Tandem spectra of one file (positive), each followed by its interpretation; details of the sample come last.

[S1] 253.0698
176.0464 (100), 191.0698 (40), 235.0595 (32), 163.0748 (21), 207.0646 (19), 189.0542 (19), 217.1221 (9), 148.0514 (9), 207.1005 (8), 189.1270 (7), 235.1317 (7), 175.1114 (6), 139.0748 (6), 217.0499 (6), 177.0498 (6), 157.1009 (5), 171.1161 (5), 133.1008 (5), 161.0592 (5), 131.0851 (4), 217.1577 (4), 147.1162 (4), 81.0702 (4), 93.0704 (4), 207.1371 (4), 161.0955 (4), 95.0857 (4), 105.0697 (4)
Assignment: Likely formula C12H12O6 ([M+H]+, ion C12H13O6+). Estimated probability 0.97. RT 7.7 min.
Chance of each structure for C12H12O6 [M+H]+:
- 2-[(2,5-dimethoxyphenyl)methylidene]propanedioic acid, COc1ccc(OC)c(C=C(C(=O)O)C(=O)O)c1 0.10
- 2-[(3,5-dimethoxyphenyl)methylidene]propanedioic acid, COc1cc(C=C(C(=O)O)C(=O)O)cc(OC)c1 0.07
- 2-[(2,4-dimethoxyphenyl)methylidene]propanedioic acid, COc1ccc(C=C(C(=O)O)C(=O)O)c(OC)c1 0.06
- 2-[(3,4-dimethoxyphenyl)methylidene]propanedioic acid, COc1ccc(C=C(C(=O)O)C(=O)O)cc1OC 0.06
- 2-[(2,3-dimethoxyphenyl)methylidene]propanedioic acid, COc1cccc(C=C(C(=O)O)C(=O)O)c1OC 0.04
- other 0.67
Peaks:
- 235.0595 = C12H11O5+ (H2O lost)
- 217.0499 = C12H9O4+ (2 H2O lost)
- 207.0646 = C11H11O4+ (CH2O2 lost)
- 191.0698 = C11H11O3+ (CH2O3 lost)
- 189.0542 = C11H9O3+ (CH2O2 + H2O lost)
- 176.0464 = C10H8O3+•
- 163.0748 = C10H11O2+ (C2H2O4 lost)
- 161.0592 = C10H9O2+ (C2H4O4 lost)
- 139.0748 = C8H11O2+ (C4H2O4 lost)
- 131.0851 = C10H11+ (C2H2O6 lost)
- 93.0704 = C7H9+ (C5H4O6 lost)
- 81.0702 = C6H9+ (C6H4O6 lost)

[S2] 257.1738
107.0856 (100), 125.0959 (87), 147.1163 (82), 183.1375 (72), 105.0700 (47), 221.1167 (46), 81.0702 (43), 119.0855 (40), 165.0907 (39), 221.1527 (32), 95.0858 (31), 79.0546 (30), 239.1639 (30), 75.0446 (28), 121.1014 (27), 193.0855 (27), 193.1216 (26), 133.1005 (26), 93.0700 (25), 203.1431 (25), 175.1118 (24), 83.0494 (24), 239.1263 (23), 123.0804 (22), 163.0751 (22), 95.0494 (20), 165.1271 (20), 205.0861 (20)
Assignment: Likely formula C14H24O4 ([M+H]+, ion C14H25O4+). Estimated probability 0.84. RT 7.7 min.
Peaks:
- 239.1639 = C14H23O3+ (H2O lost)
- 221.1527 = C14H21O2+ (2 H2O lost)
- 203.1431 = C14H19O+ (3 H2O lost)
- 193.1216 = C12H17O2+ (C2H8O2 lost)
- 183.1375 = C11H19O2+ (C3H6O2 lost)
- 175.1118 = C12H15O+ (C2H10O3 lost)
- 165.1271 = C11H17O+ (C3H8O3 lost)
- 147.1163 = C11H15+ (C3H10O4 lost)
- 133.1005 = C10H13+ (C4H12O4 lost)
- 125.0959 = C8H13O+ (C6H12O3 lost)
- 123.0804 = C8H11O+ (C6H14O3 lost)
- 121.1014 = C9H13+ (C5H12O4 lost)
- 119.0855 = C9H11+ (C5H14O4 lost)
- 107.0856 = C8H11+ (C6H14O4 lost)
- 105.0700 = C8H9+ (C6H16O4 lost)
- 95.0858 = C7H11+ (C7H14O4 lost)
- 95.0494 = C6H7O+ (C8H18O3 lost)
- 93.0700 = C7H9+ (C7H16O4 lost)
- 83.0494 = C5H7O+ (C9H18O3 lost)
- 81.0702 = C6H9+ (C8H16O4 lost)
- 79.0546 = C6H7+ (C8H18O4 lost)
- 75.0446 = C3H7O2+ (C11H18O2 lost)

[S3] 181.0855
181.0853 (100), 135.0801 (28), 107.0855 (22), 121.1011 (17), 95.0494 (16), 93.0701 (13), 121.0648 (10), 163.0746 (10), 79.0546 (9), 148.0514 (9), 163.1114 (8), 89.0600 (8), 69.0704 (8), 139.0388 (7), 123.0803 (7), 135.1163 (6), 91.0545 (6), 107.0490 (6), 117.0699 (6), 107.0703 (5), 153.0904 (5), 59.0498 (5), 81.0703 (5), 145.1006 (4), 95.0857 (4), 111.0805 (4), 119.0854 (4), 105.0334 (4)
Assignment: Ion formula C10H13O3+; adduct and structure open. Estimated probability 1.00. RT 7.7 min.
Peaks:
- 181.0853 = C10H13O3+ precursor
- 163.0746 = C10H11O2+ (H2O lost)
- 153.0904 = C9H13O2+ (CO lost)
- 148.0514 = C9H8O2+•
- 139.0388 = C7H7O3+ (C3H6 lost)
- 135.0801 = C9H11O+ (CH2O2 lost)
- 123.0803 = C8H11O+ (C2H2O2 lost)
- 121.0648 = C8H9O+ (C2H4O2 lost)
- 119.0854 = C9H11+ (CH2O3 lost)
- 117.0699 = C9H9+ (CH2O2 + H2O lost)
- 111.0805 = C7H11O+ (C3H2O2 lost)
- 107.0855 = C8H11+ (C2H2O3 lost)
- 107.0490 = C7H7O+ (C3H6O2 lost)
- 105.0334 = C7H5O+ (C3H8O2 lost)
- 95.0857 = C7H11+ (C3H2O3 lost)
- 95.0494 = C6H7O+ (C4H6O2 lost)
- 93.0701 = C7H9+ (C3H4O3 lost)
- 91.0545 = C7H7+ (C3H6O3 lost)
- 89.0600 = C4H9O2+ (C6H4O lost)
- 81.0703 = C6H9+ (C4H4O3 lost)
- 79.0546 = C6H7+ (C4H6O3 lost)
- 69.0704 = C5H9+ (C5H4O3 lost)
- 59.0498 = C3H7O+ (C7H6O2 lost)

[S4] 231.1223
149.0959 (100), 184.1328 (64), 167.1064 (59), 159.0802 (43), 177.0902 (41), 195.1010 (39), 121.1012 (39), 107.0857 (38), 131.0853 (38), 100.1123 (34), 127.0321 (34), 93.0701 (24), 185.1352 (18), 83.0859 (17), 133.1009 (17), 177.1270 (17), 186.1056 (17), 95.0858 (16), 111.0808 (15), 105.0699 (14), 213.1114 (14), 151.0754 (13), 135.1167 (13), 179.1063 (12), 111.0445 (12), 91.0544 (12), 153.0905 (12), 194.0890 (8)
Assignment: Likely formula C11H18O5 ([M+H]+, ion C11H19O5+). Estimated probability 0.94. RT 7.7 min.
Peaks:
- 213.1114 = C11H17O4+ (H2O lost)
- 195.1010 = C11H15O3+ (2 H2O lost)
- 177.0902 = C11H13O2+ (3 H2O lost)
- 167.1064 = C10H15O2+ (CH2O2 + H2O lost)
- 159.0802 = C11H11O+ (H8O4 lost)
- 153.0905 = C9H13O2+ (C2H6O3 lost)
- 151.0754 = C9H11O2+ (C2H8O3 lost)
- 149.0959 = C10H13O+ (CH6O4 lost)
- 135.1167 = C10H15+ (CH4O5 lost)
- 133.1009 = C10H13+ (CH6O5 lost)
- 131.0853 = C10H11+ (CH8O5 lost)
- 121.1012 = C9H13+ (C2H6O5 lost)
- 111.0808 = C7H11O+ (C4H8O4 lost)
- 111.0445 = C6H7O2+ (C5H12O3 lost)
- 107.0857 = C8H11+ (C3H8O5 lost)
- 105.0699 = C8H9+ (C3H10O5 lost)
- 95.0858 = C7H11+ (C4H8O5 lost)
- 93.0701 = C7H9+ (C4H10O5 lost)
- 91.0544 = C7H7+ (C4H12O5 lost)
- 83.0859 = C6H11+ (C5H8O5 lost)

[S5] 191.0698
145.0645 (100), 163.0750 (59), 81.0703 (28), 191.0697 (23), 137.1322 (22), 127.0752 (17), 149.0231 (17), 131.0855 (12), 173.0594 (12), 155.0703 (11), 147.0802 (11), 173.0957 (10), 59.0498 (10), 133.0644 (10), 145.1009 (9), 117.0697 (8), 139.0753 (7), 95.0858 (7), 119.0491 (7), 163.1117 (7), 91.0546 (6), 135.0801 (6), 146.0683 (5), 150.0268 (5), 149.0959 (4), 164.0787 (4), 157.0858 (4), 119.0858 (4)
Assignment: Ion formula C11H11O3+; adduct and structure open. Estimated probability 0.99. Co-elutes with S1, which gives this ion as a fragment: possibly formed in the source. RT 7.7 min.
Peaks:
- 191.0697 = C11H11O3+ precursor
- 173.0594 = C11H9O2+ (H2O lost)
- 163.0750 = C10H11O2+ (CO lost)
- 149.0231 = C8H5O3+ (C3H6 lost)
- 147.0802 = C10H11O+ (CO2 lost)
- 145.0645 = C10H9O+ (CH2O2 lost)
- 135.0801 = C9H11O+ (C2O2 lost)
- 133.0644 = C9H9O+ (C2H2O2 lost)
- 119.0858 = C9H11+ (C2O3 lost)
- 119.0491 = C8H7O+ (C3H4O2 lost)
- 117.0697 = C9H9+ (C2H2O3 lost)
- 91.0546 = C7H7+ (C4H4O3 lost)
- 59.0498 = C3H7O+ (C8H4O2 lost)

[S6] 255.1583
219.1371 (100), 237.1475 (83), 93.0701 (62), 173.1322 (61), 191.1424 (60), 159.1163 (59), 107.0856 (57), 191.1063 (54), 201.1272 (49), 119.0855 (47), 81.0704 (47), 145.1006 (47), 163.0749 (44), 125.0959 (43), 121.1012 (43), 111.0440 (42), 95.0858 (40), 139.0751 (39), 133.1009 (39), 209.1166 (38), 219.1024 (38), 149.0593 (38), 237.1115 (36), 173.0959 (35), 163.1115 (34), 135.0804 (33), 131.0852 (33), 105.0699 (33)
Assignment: Likely formula C14H22O4 ([M+H]+, ion C14H23O4+). Estimated probability 0.91. RT 7.7 min.
Peaks:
- 237.1475 = C14H21O3+ (H2O lost)
- 219.1371 = C14H19O2+ (2 H2O lost)
- 209.1166 = C12H17O3+ (C2H6O lost)
- 201.1272 = C14H17O+ (3 H2O lost)
- 191.1424 = C13H19O+ (CH2O2 + H2O lost)
- 191.1063 = C12H15O2+ (C2H8O2 lost)
- 173.1322 = C13H17+ (CH6O4 lost)
- 173.0959 = C12H13O+ (C2H10O3 lost)
- 163.1115 = C11H15O+ (C3H8O3 lost)
- 159.1163 = C12H15+ (C2H8O4 lost)
- 145.1006 = C11H13+ (C3H10O4 lost)
- 139.0751 = C8H11O2+ (C6H12O2 lost)
- 135.0804 = C9H11O+ (C5H12O3 lost)
- 133.1009 = C10H13+ (C4H10O4 lost)
- 131.0852 = C10H11+ (C4H12O4 lost)
- 125.0959 = C8H13O+ (C6H10O3 lost)
- 121.1012 = C9H13+ (C5H10O4 lost)
- 119.0855 = C9H11+ (C5H12O4 lost)
- 111.0440 = C6H7O2+ (C8H16O2 lost)
- 107.0856 = C8H11+ (C6H12O4 lost)
- 105.0699 = C8H9+ (C6H14O4 lost)
- 95.0858 = C7H11+ (C7H12O4 lost)
- 93.0701 = C7H9+ (C7H14O4 lost)
- 81.0704 = C6H9+ (C8H14O4 lost)

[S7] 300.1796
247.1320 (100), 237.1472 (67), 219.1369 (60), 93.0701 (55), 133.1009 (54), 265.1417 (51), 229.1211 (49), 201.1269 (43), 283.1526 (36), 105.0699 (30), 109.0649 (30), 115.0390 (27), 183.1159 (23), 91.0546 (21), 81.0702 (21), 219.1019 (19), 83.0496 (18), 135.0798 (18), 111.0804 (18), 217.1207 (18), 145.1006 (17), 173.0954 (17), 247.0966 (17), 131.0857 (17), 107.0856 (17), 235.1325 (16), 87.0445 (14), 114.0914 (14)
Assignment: Ion formula C15H26NO5+; adduct and structure open. Estimated probability 0.98. RT 7.8 min.
Peaks:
- 247.1320 = C15H19O3+ (2 H2O + NH3 lost)
- 235.1325 = C14H19O3+ (CH7NO2 lost)
- 219.1019 = C13H15O3+ (C2H11NO2 lost)
- 201.1269 = C14H17O+ (CH9NO4 lost)
- 173.0954 = C12H13O+ (C3H13NO4 lost)
- 145.1006 = C11H13+ (C4H13NO5 lost)
- 135.0798 = C9H11O+ (C6H15NO4 lost)
- 133.1009 = C10H13+ (C5H13NO5 lost)
- 131.0857 = C10H11+ (C5H15NO5 lost)
- 115.0390 = C5H7O3+ (C10H19NO2 lost)
- 111.0804 = C7H11O+ (C8H15NO4 lost)
- 109.0649 = C7H9O+ (C8H17NO4 lost)
- 107.0856 = C8H11+ (C7H15NO5 lost)
- 105.0699 = C8H9+ (C7H17NO5 lost)
- 93.0701 = C7H9+
- 91.0546 = C7H7+
- 87.0445 = C4H7O2+
- 83.0496 = C5H7O+
- 81.0702 = C6H9+

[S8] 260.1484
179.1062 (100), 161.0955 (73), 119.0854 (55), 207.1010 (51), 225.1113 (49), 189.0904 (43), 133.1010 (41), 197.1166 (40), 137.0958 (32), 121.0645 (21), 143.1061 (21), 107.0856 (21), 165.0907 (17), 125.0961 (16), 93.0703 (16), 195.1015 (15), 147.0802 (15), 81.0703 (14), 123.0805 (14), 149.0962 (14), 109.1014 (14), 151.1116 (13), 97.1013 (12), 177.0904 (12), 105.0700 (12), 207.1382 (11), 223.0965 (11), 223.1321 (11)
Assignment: Likely formula C12H18O5 ([M+NH4]+, ion C12H22NO5+). Estimated probability 0.93. RT 7.8 min.
Peaks:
- 225.1113 = C12H17O4+ (H2O + NH3 lost)
- 207.1010 = C12H15O3+ (2 H2O + NH3 lost)
- 197.1166 = C11H17O3+ (CH5NO2 lost)
- 195.1015 = C11H15O3+ (CH7NO2 lost)
- 189.0904 = C12H13O2+ (H9NO3 lost)
- 179.1062 = C11H15O2+ (CH7NO3 lost)
- 177.0904 = C11H13O2+ (CH9NO3 lost)
- 165.0907 = C10H13O2+ (C2H9NO3 lost)
- 161.0955 = C11H13O+ (CH9NO4 lost)
- 151.1116 = C10H15O+ (C2H7NO4 lost)
- 149.0962 = C10H13O+ (C2H9NO4 lost)
- 147.0802 = C10H11O+ (C2H11NO4 lost)
- 143.1061 = C8H15O2+ (C4H7NO3 lost)
- 137.0958 = C9H13O+ (C3H9NO4 lost)
- 133.1010 = C10H13+ (C2H9NO5 lost)
- 125.0961 = C8H13O+ (C4H9NO4 lost)
- 123.0805 = C8H11O+ (C4H11NO4 lost)
- 121.0645 = C8H9O+ (C4H13NO4 lost)
- 119.0854 = C9H11+ (C3H11NO5 lost)
- 109.1014 = C8H13+ (C4H9NO5 lost)
- 107.0856 = C8H11+ (C4H11NO5 lost)
- 105.0700 = C8H9+ (C4H13NO5 lost)
- 97.1013 = C7H13+ (C5H9NO5 lost)
- 93.0703 = C7H9+ (C5H13NO5 lost)
- 81.0703 = C6H9+ (C6H13NO5 lost)

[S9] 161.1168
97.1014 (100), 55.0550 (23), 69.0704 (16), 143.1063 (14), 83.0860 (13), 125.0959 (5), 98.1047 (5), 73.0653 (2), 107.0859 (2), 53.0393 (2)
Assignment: Likely formula C8H16O3 ([M+H]+, ion C8H17O3+). Class: Fatty Acyls. Estimated probability 0.99. RT 7.8 min.
Chance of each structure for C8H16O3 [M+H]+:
- 4-Hydroxyvalproic acid, CCCC(CC(C)O)C(=O)O 0.41
- 5-Hydroxyvalproic acid, CCCC(CCCO)C(=O)O 0.13
- 2-ethyl-5-hydroxyhexanoic acid, CCC(CCC(C)O)C(=O)O 0.03
- other 0.43
Peaks:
- 143.1063 = C8H15O2+ (H2O lost)
- 125.0959 = C8H13O+ (2 H2O lost)
- 97.1014 = C7H13+ (CH2O2 + H2O lost)
- 83.0860 = C6H11+ (C2H6O3 lost)
- 69.0704 = C5H9+ (C3H8O3 lost)
- 55.0550 = C4H7+ (C4H10O3 lost)

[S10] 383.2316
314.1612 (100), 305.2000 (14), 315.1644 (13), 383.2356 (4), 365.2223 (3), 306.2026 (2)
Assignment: Likely formula C23H30N2O3 ([M+H]+, ion C23H31N2O3+). Class: Ergoline and derivatives. Estimated probability 0.87. RT 7.8 min.
Chance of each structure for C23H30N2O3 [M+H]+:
- C=CC(C)(C)c1[nH]c2cccc3c2c1CC1N(C)CC(C)C(OC(C)=O)C31O (in silico) 0.17
- other 0.83
Peaks:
- 383.2356 = C23H31N2O3+ precursor
- 314.1612 = C18H22N2O3+•
- 305.2000 = C21H25N2+ (C2H6O3 lost)

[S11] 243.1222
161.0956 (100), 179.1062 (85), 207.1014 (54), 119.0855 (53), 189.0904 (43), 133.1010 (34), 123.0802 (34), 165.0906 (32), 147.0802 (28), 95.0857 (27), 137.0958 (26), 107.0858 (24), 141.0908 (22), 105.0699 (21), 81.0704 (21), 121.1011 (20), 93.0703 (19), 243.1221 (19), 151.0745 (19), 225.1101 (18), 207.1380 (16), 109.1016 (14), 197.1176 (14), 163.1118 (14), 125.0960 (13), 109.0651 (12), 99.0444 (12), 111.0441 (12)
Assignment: Likely formula C12H18O5 ([M+H]+, ion C12H19O5+). Estimated probability 0.87. RT 7.8 min.
Peaks:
- 243.1221 = C12H19O5+ precursor
- 207.1014 = C12H15O3+ (2 H2O lost)
- 197.1176 = C11H17O3+ (CH2O2 lost)
- 189.0904 = C12H13O2+ (3 H2O lost)
- 179.1062 = C11H15O2+ (CH2O2 + H2O lost)
- 165.0906 = C10H13O2+ (C2H6O3 lost)
- 163.1118 = C11H15O+ (CH4O4 lost)
- 161.0956 = C11H13O+ (CH6O4 lost)
- 151.0745 = C9H11O2+ (C3H8O3 lost)
- 147.0802 = C10H11O+ (C2H8O4 lost)
- 141.0908 = C8H13O2+ (C4H6O3 lost)
- 137.0958 = C9H13O+ (C3H6O4 lost)
- 133.1010 = C10H13+ (C2H6O5 lost)
- 125.0960 = C8H13O+ (C4H6O4 lost)
- 123.0802 = C8H11O+ (C4H8O4 lost)
- 121.1011 = C9H13+ (C3H6O5 lost)
- 119.0855 = C9H11+ (C3H8O5 lost)
- 111.0441 = C6H7O2+ (C6H12O3 lost)
- 109.1016 = C8H13+ (C4H6O5 lost)
- 109.0651 = C7H9O+ (C5H10O4 lost)
- 107.0858 = C8H11+ (C4H8O5 lost)
- 105.0699 = C8H9+ (C4H10O5 lost)
- 99.0444 = C5H7O2+ (C7H12O3 lost)
- 95.0857 = C7H11+ (C5H8O5 lost)
- 93.0703 = C7H9+ (C5H10O5 lost)
- 81.0704 = C6H9+ (C6H10O5 lost)

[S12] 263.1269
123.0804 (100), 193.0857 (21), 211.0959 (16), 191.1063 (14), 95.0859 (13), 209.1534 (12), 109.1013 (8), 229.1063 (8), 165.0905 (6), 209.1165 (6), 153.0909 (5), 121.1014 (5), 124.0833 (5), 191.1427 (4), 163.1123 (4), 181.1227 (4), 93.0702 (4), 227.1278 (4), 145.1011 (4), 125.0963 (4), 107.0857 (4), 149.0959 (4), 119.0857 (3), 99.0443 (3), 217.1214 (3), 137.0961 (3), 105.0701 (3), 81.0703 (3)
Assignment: Ion formula C15H19O4+; adduct and structure open. Estimated probability 1.00. RT 7.8 min.
Peaks:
- 211.0959 = C11H15O4+ (C4H4 lost)
- 209.1165 = C12H17O3+ (C3H2O lost)
- 193.0857 = C11H13O3+ (C4H6O lost)
- 191.1427 = C13H19O+ (C2O3 lost)
- 191.1063 = C12H15O2+ (C3H4O2 lost)
- 181.1227 = C11H17O2+ (C4H2O2 lost)
- 165.0905 = C10H13O2+ (C5H6O2 lost)
- 163.1123 = C11H15O+ (C4H4O3 lost)
- 153.0909 = C9H13O2+ (C6H6O2 lost)
- 123.0804 = C8H11O+ (C7H8O3 lost)
- 121.1014 = C9H13+ (C6H6O4 lost)
- 109.1013 = C8H13+ (C7H6O4 lost)
- 95.0859 = C7H11+ (C8H8O4 lost)
- 93.0702 = C7H9+ (C8H10O4 lost)

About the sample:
Organisms in the study include: Bacteria, Fungi
Mass spectrometer: Q Exactive Plus
Run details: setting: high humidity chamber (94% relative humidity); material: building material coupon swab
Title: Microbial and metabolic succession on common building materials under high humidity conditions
